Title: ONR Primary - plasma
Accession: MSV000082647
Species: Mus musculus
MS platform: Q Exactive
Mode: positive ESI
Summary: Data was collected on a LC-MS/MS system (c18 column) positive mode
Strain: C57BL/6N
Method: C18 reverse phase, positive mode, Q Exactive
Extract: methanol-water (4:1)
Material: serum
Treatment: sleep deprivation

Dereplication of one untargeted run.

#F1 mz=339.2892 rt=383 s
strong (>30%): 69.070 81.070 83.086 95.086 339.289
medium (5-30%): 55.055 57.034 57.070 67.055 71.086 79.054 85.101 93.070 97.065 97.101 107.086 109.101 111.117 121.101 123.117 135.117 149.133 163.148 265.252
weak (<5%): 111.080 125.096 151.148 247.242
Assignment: The ion is C21H39O3+.

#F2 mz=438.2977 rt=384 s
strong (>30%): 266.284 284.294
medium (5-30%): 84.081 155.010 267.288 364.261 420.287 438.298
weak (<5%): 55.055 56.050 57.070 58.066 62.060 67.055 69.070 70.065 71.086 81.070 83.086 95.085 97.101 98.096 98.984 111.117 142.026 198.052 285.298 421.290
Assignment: C21H44NO6P, seen as [M+H]+: LPE O-16:1.

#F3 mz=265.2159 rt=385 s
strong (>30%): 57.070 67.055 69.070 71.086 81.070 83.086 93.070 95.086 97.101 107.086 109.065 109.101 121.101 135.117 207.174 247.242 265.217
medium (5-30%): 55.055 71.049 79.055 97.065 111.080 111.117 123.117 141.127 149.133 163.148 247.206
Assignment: The ion is C17H29O2+.

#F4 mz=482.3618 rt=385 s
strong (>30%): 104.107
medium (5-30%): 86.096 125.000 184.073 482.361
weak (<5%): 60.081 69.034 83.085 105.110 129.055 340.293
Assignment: C24H52NO6P, seen as [M+H]+: LPC O-16:0.

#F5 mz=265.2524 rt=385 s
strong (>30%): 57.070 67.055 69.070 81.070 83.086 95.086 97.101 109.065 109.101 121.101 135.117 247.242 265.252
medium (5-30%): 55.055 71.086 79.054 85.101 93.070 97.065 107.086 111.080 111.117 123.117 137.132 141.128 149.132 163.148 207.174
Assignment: The ion is C18H33O+. Class: Fatty Acyls.

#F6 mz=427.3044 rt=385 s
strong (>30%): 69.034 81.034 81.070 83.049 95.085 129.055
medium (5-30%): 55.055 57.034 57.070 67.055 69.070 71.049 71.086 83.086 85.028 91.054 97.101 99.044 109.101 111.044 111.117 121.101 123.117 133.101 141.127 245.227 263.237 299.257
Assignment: The ion is C24H43O6+.
Possible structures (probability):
9% CCCCCC=CCC=CCCCCCCCC(=O)OC(CO)C1OCC(O)C1O as [M+H]+
4% CCCCCCC(O)CC=CCCCCCCCC(=O)OC(CO)C1OCC(O)C1O as [M+H-H2O]+
87% something else

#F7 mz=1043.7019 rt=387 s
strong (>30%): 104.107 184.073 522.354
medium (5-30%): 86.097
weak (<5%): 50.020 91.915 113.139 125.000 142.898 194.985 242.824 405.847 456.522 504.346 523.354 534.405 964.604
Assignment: The ion is C52H105N2O14P2+.

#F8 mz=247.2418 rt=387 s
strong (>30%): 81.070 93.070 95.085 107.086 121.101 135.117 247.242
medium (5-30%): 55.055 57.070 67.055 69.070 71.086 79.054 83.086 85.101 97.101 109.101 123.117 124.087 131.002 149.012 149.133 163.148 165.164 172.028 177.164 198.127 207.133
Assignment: The ion is C18H31+.
